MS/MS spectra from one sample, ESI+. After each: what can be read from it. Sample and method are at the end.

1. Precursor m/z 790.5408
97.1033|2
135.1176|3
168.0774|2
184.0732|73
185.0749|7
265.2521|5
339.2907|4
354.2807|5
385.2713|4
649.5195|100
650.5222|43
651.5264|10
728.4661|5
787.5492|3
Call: The ion is C45H77NO8P+. Likely class: Glycerophospholipids. Observed at 736 s.
Peak formulas, by exact mass: m/z 265.2521 C18H33O+; m/z 339.2907 C21H39O3+; m/z 354.2807 C24H36NO+; m/z 385.2713 C18H42O6P+; m/z 649.5195 C43H69O4+ (C2H8NO4P lost); m/z 728.4661 C42H67NO7P+ (C3H10O lost)

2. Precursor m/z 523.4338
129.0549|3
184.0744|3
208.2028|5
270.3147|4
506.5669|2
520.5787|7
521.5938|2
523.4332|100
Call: Not annotated. Observed at 641 s.

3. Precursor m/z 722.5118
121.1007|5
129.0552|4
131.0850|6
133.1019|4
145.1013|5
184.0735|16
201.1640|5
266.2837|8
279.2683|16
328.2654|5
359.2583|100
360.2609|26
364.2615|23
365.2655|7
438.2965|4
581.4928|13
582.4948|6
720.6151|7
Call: The ion is C41H73NO7P+. Observed at 786 s.
Peak formulas, by exact mass: m/z 121.1007 C9H13+; m/z 129.0552 C6H9O3+; m/z 131.0850 C10H11+; m/z 133.1019 C10H13+; m/z 145.1013 C11H13+; m/z 201.1640 C15H21+; m/z 279.2683 C19H35O+; m/z 359.2583 C23H35O3+; m/z 364.2615 C18H39NO4P+; m/z 581.4928 C39H65O3+ (C2H8NO4P lost)

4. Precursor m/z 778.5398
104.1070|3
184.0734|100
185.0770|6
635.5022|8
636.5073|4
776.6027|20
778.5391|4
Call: PC 36:6, C44H76NO8P, [M+H]+; phosphatidylcholine by its class-specific fragments. Observed at 636 s.
Peak formulas, by exact mass: m/z 635.5022 C35H72O7P+ (C9H5NO lost); m/z 778.5391 C44H77NO8P+ (precursor)

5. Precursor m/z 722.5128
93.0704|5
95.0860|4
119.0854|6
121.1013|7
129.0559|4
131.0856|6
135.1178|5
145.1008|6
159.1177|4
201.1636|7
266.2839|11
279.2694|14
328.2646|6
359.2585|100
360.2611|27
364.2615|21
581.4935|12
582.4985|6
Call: Ion C41H73NO7P+, likely [M+H]+ of C41H72NO7P; structure open. Likely class: Glycerophospholipids. Observed at 698 s.
Peak formulas, by exact mass: m/z 93.0704 C7H9+; m/z 95.0860 C7H11+; m/z 119.0854 C9H11+; m/z 121.1013 C9H13+; m/z 131.0856 C10H11+; m/z 135.1178 C10H15+; m/z 145.1008 C11H13+; m/z 159.1177 C12H15+; m/z 201.1636 C15H21+; m/z 266.2839 C18H36N+; m/z 279.2694 C19H35O+; m/z 328.2646 C22H34NO+; m/z 359.2585 C23H35O3+; m/z 364.2615 C18H39NO4P+; m/z 581.4935 C39H65O3+ (C2H8NO4P lost)

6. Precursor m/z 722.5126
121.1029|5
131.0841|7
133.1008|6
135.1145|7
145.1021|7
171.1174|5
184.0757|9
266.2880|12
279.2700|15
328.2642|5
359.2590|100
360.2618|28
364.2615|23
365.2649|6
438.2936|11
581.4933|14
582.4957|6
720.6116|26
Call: The ion is C41H73NO7P+. Observed at 780 s.
Peak formulas, by exact mass: m/z 133.1008 C10H13+; m/z 145.1021 C11H13+; m/z 171.1174 C13H15+; m/z 328.2642 C22H34NO+; m/z 359.2590 C23H35O3+; m/z 364.2615 C18H39NO4P+; m/z 581.4933 C39H65O3+ (C2H8NO4P lost)

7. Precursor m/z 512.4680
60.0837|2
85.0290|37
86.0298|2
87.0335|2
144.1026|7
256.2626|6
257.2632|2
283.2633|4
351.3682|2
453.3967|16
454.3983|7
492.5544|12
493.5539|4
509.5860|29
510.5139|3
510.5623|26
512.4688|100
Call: Lipid: CAR 24:0 (C31H61NO4, [M+H]+). Branching and the place of the chain on the backbone are not determined. Observed at 639 s.
Peak formulas, by exact mass: m/z 85.0290 C4H5O2+; m/z 144.1026 C7H14NO2+; m/z 283.2633 C18H35O2+; m/z 512.4688 C31H62NO4+ (precursor)

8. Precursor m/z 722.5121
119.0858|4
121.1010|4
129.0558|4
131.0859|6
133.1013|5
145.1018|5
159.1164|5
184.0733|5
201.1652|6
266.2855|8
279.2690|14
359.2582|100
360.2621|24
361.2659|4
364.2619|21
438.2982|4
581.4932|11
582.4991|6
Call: The ion is C41H73NO7P+. Likely class: Glycerophospholipids. Observed at 690 s.
Peak formulas, by exact mass: m/z 119.0858 C9H11+; m/z 121.1010 C9H13+; m/z 131.0859 C10H11+; m/z 133.1013 C10H13+; m/z 145.1018 C11H13+; m/z 159.1164 C12H15+; m/z 266.2855 C18H36N+; m/z 279.2690 C19H35O+; m/z 359.2582 C23H35O3+; m/z 364.2619 C18H39NO4P+; m/z 581.4932 C39H65O3+ (C2H8NO4P lost)

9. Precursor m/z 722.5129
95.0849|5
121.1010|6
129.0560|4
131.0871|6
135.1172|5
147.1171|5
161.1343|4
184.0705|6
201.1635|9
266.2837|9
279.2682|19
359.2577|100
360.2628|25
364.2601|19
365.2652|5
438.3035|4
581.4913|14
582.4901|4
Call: The ion is C41H73NO7P+. Likely class: Glycerophospholipids. Observed at 729 s.
Peak formulas, by exact mass: m/z 95.0849 C7H11+; m/z 121.1010 C9H13+; m/z 135.1172 C10H15+; m/z 147.1171 C11H15+; m/z 201.1635 C15H21+; m/z 279.2682 C19H35O+; m/z 359.2577 C23H35O3+; m/z 582.4901 C38H64NO3+ (C3H9O4P lost)

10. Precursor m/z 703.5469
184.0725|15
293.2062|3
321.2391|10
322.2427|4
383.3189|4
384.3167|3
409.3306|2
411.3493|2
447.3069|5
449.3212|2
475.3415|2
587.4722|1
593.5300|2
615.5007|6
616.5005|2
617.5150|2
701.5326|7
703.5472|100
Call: Unknown. Observed at 732 s.

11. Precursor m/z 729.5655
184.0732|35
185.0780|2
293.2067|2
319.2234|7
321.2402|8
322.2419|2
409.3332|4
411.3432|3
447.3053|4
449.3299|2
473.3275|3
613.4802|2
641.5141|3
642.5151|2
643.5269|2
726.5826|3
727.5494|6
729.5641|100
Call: No confident match or formula. Observed at 734 s.

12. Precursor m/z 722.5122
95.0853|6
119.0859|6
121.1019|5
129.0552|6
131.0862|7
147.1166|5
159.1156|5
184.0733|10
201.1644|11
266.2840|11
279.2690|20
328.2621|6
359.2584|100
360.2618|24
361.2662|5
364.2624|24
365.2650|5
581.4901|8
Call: The ion is C41H73NO7P+. Likely class: Glycerophospholipids. Observed at 675 s.
Peak formulas, by exact mass: m/z 95.0853 C7H11+; m/z 119.0859 C9H11+; m/z 121.1019 C9H13+; m/z 129.0552 C6H9O3+; m/z 131.0862 C10H11+; m/z 147.1166 C11H15+; m/z 201.1644 C15H21+; m/z 266.2840 C18H36N+; m/z 279.2690 C19H35O+; m/z 359.2584 C23H35O3+; m/z 364.2624 C18H39NO4P+

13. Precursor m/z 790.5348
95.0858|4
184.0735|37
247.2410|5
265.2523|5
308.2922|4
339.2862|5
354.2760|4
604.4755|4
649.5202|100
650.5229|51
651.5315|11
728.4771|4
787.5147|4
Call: The ion is C45H77NO8P+. Likely class: Glycerophospholipids. Observed at 713 s.
Peak formulas, by exact mass: m/z 265.2523 C18H33O+; m/z 604.4755 C40H62NO3+ (C5H15O5P lost); m/z 649.5202 C43H69O4+ (C2H8NO4P lost)

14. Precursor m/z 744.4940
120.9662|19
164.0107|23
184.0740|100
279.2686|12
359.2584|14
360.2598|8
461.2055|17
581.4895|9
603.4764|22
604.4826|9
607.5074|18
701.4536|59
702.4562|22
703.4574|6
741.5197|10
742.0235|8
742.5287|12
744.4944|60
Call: The ion is C41H72NNaO7P+. Likely class: Glycerophospholipids. Observed at 691 s.
Peak formulas, by exact mass: m/z 279.2686 C19H35O+; m/z 359.2584 C23H35O3+; m/z 607.5074 C39H68NaO3+ (C2H4NO4P lost); m/z 701.4536 C39H67NaO7P+ (C2H5N lost); m/z 744.4944 C41H72NNaO7P+ (precursor)

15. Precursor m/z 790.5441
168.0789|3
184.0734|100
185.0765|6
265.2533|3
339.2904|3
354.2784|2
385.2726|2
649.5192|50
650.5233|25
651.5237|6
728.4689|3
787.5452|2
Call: No annotation. Observed at 783 s.

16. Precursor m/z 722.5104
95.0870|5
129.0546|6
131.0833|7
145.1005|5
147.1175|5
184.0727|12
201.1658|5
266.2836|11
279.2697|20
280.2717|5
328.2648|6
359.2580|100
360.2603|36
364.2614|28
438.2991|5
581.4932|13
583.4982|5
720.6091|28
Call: The ion is C41H73NO7P+. Likely class: Glycerophospholipids. Observed at 781 s.
Peak formulas, by exact mass: m/z 129.0546 C6H9O3+; m/z 145.1005 C11H13+; m/z 147.1175 C11H15+; m/z 279.2697 C19H35O+; m/z 328.2648 C22H34NO+; m/z 359.2580 C23H35O3+; m/z 364.2614 C18H39NO4P+; m/z 438.2991 C21H45NO6P+; m/z 581.4932 C39H65O3+ (C2H8NO4P lost)

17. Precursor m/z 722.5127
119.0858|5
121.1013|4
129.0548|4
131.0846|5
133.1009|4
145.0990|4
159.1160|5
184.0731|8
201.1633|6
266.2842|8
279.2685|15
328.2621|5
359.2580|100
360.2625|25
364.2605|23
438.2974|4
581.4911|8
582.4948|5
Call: The ion is C41H73NO7P+. Likely class: Glycerophospholipids. Observed at 683 s.
Peak formulas, by exact mass: m/z 119.0858 C9H11+; m/z 121.1013 C9H13+; m/z 201.1633 C15H21+; m/z 266.2842 C18H36N+; m/z 279.2685 C19H35O+; m/z 359.2580 C23H35O3+; m/z 364.2605 C18H39NO4P+

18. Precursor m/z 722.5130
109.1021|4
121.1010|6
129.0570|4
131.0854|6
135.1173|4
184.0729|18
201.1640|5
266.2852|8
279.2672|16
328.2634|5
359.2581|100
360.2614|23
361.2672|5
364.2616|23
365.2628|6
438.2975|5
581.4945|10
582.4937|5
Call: The ion is C41H73NO7P+. Likely class: Glycerophospholipids. Observed at 674 s.
Peak formulas, by exact mass: m/z 109.1021 C8H13+; m/z 121.1010 C9H13+; m/z 131.0854 C10H11+; m/z 135.1173 C10H15+; m/z 201.1640 C15H21+; m/z 266.2852 C18H36N+; m/z 328.2634 C22H34NO+; m/z 359.2581 C23H35O3+; m/z 364.2616 C18H39NO4P+; m/z 438.2975 C21H45NO6P+; m/z 581.4945 C39H65O3+ (C2H8NO4P lost)

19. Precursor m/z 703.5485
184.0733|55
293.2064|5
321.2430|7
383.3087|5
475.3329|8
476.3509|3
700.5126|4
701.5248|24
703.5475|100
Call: No annotation. Observed at 725 s.

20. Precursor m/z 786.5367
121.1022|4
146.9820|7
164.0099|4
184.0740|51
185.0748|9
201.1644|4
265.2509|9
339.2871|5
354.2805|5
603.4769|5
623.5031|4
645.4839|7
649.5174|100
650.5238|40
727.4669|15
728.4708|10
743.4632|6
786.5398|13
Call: Not annotated. Observed at 719 s.

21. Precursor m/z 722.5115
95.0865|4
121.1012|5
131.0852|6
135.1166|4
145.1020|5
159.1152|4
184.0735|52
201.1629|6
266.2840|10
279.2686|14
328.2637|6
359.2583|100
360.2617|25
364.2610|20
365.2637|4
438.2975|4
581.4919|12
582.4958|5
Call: The ion is C41H73NO7P+. Likely class: Glycerophospholipids. Observed at 789 s.
Peak formulas, by exact mass: m/z 95.0865 C7H11+; m/z 121.1012 C9H13+; m/z 131.0852 C10H11+; m/z 145.1020 C11H13+; m/z 266.2840 C18H36N+; m/z 279.2686 C19H35O+; m/z 328.2637 C22H34NO+; m/z 359.2583 C23H35O3+; m/z 364.2610 C18H39NO4P+; m/z 438.2975 C21H45NO6P+

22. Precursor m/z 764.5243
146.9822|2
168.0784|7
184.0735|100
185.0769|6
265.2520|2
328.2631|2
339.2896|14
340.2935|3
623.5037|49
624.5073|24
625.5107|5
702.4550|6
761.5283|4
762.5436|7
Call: The ion is C43H75NO8P+. Likely class: Glycerophospholipids. Observed at 638 s.
Peak formulas, by exact mass: m/z 168.0784 C5H15NO3P+; m/z 339.2896 C21H39O3+; m/z 623.5037 C41H67O4+ (C2H8NO4P lost)

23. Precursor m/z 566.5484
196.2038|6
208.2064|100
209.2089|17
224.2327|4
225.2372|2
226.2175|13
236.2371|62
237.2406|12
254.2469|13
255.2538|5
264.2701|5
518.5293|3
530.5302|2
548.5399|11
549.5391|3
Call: Ion C36H72NO3+, likely [M+H]+ of C36H71NO3; structure open. Likely class: Sphingolipids. Observed at 727 s.
Peak formulas, by exact mass: m/z 208.2064 C14H26N+; m/z 226.2175 C14H28NO+; m/z 236.2371 C16H30N+; m/z 264.2701 C18H34N+; m/z 548.5399 C36H70NO2+ (H2O lost)

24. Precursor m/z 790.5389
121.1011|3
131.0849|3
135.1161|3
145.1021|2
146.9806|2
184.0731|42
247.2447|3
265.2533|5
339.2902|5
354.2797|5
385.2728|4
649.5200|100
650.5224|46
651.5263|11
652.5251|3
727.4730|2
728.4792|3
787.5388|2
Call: The ion is C45H77NO8P+. Likely class: Glycerophospholipids. Observed at 725 s.
Peak formulas, by exact mass: m/z 265.2533 C18H33O+; m/z 339.2902 C21H39O3+; m/z 354.2797 C24H36NO+; m/z 649.5200 C43H69O4+ (C2H8NO4P lost)

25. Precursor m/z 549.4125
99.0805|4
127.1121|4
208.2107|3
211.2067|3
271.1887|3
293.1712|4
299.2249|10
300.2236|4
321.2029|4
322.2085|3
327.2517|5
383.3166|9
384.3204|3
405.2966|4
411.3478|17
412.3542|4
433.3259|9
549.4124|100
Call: Best ion formula, uncertain: C31H58NaO6+. Observed at 674 s.
Peak formulas, by exact mass: m/z 99.0805 C6H11O+; m/z 127.1121 C8H15O+; m/z 211.2067 C14H27O+; m/z 271.1887 C13H28NaO4+; m/z 327.2517 C17H36NaO4+; m/z 383.3166 C23H43O4+ (C8H15NaO2 lost); m/z 411.3478 C25H47O4+ (C6H11NaO2 lost); m/z 549.4124 C31H58NaO6+ (precursor)

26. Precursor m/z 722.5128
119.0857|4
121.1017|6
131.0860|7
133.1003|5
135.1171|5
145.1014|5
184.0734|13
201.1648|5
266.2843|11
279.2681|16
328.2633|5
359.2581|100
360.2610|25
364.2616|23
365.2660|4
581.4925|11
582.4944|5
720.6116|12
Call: The ion is C41H73NO7P+. Observed at 785 s.
Peak formulas, by exact mass: m/z 119.0857 C9H11+; m/z 121.1017 C9H13+; m/z 131.0860 C10H11+; m/z 135.1171 C10H15+; m/z 145.1014 C11H13+; m/z 201.1648 C15H21+; m/z 266.2843 C18H36N+; m/z 279.2681 C19H35O+; m/z 328.2633 C22H34NO+; m/z 359.2581 C23H35O3+; m/z 364.2616 C18H39NO4P+

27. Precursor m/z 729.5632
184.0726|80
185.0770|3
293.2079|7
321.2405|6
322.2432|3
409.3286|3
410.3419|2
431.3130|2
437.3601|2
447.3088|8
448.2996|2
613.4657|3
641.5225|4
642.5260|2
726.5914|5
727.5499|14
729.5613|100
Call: Unknown. Observed at 730 s.

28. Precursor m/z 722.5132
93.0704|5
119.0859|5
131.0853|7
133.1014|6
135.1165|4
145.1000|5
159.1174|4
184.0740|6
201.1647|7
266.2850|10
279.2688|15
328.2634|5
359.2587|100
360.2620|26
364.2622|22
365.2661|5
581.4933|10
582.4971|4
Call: The ion is C41H73NO7P+. Likely class: Glycerophospholipids. Observed at 696 s.
Peak formulas, by exact mass: m/z 93.0704 C7H9+; m/z 119.0859 C9H11+; m/z 131.0853 C10H11+; m/z 133.1014 C10H13+; m/z 135.1165 C10H15+; m/z 159.1174 C12H15+; m/z 201.1647 C15H21+; m/z 266.2850 C18H36N+; m/z 279.2688 C19H35O+; m/z 328.2634 C22H34NO+; m/z 359.2587 C23H35O3+; m/z 364.2622 C18H39NO4P+; m/z 581.4933 C39H65O3+ (C2H8NO4P lost)

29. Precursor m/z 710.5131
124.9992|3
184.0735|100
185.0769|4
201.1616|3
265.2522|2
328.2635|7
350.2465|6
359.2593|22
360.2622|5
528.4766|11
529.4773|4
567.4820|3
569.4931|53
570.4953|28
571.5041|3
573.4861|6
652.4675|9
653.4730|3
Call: The ion is C40H73NO7P+. Likely class: Glycerophospholipids. Observed at 636 s.
Peak formulas, by exact mass: m/z 328.2635 C22H34NO+; m/z 350.2465 C17H37NO4P+; m/z 359.2593 C23H35O3+; m/z 569.4931 C38H65O3+ (C2H8NO4P lost)

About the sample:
Source given for the study: food metagenome
Instrument: maXis
This injection: setting: solid material, frozen; material: Lobster_cooked_NS_as_to_cooking_method; method: C18 reverse phase UHPLC, ESI positive, Bruker maXis impact HD; extract: ethanol-water (19:1)
Data set: GFOP - Food - Beverage - Data set 1
